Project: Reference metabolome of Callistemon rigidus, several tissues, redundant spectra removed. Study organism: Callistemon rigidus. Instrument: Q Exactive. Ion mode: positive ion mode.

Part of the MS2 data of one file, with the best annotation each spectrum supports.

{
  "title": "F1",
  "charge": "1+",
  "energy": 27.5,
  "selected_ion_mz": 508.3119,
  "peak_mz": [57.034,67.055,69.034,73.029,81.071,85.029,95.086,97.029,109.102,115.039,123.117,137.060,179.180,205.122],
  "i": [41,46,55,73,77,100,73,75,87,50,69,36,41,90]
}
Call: C24H46NO10+; most likely C24H42O10 as [M+NH4]+. No structure assigned. (p = 0.99)

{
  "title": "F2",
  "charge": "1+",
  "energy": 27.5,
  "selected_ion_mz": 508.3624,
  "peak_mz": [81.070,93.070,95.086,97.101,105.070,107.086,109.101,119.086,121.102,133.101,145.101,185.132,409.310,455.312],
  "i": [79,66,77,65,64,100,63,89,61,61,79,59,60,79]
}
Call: C29H50NO6+; most likely C29H46O6 as [M+NH4]+. No structure assigned. (p = 0.97)

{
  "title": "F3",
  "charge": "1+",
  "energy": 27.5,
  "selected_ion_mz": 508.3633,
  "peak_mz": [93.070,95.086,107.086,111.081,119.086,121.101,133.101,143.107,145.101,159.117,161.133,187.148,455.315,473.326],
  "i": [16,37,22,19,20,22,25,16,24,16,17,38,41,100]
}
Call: Ion formula C29H50NO6+; adduct and structure open. (p = 1.00)

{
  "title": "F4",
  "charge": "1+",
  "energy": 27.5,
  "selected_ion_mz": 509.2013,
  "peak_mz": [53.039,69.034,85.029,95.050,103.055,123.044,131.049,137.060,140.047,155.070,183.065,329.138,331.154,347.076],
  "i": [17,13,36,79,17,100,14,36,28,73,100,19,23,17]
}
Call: Ion formula C25H33O11+; adduct and structure open. (p = 0.90)

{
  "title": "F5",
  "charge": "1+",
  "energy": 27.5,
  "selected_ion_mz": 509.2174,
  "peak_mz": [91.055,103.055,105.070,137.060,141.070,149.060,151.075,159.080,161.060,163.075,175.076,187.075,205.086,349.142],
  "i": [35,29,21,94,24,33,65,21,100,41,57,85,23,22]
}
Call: Ion formula C29H33O8+; adduct and structure open. (p = 0.91)

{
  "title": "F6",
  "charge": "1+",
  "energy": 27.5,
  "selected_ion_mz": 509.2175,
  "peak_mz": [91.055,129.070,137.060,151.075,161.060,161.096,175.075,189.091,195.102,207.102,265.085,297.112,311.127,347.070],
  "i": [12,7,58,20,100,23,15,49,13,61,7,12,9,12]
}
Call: Ion formula C29H33O8+; adduct and structure open. (p = 0.94)

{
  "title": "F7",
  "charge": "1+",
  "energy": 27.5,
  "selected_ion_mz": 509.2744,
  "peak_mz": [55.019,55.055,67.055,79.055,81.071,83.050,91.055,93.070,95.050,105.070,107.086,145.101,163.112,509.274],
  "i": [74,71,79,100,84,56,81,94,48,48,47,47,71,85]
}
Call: Ion formula C27H41O9+; adduct and structure open. (p = 0.93)

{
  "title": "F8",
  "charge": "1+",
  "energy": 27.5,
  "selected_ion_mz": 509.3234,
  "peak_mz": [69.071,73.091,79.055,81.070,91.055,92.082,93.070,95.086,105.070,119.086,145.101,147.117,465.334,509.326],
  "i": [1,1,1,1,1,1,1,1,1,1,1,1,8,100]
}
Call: C30H46NaO5+; most likely C30H46O5 as [M+Na]+. No structure assigned. (p = 0.97).
Ranked candidates for C30H46O5 [M+Na]+: CC1CCC2(C(=O)O)CCC3(C)C(=CCC4C5(C)C(CO)=CC(C)(CO)C5CCC43C)C2C1(C)O: 0.13 | CC(=O)C(C)CCC1(C(=O)O)C=C2C=CC3C4(C)CC(O)C(O)C(C)(C)C4CCC3(C)C2(C)CC1: 0.09 | 23-Aldehydepomolic acid, CC1CCC2(C(=O)O)CCC3(C)C(=CCC4C5(C)CCC(O)C(C)(C=O)C5CCC43C)C2C1(C)O: 0.07 | CC1=C2C3=CCC4C5(C)CC(O)C(O)C(C)(C)C5CCC4(C)C3(C)CCC2(C(=O)O)CCC1(C)O: 0.07 | COC1(C)C(=O)CCC2(C)C1CCC1(C)C2CC=C2C3C(C(=O)O)(CCC(C)C3(C)O)CCC21C: 0.04 | not listed: 0.60
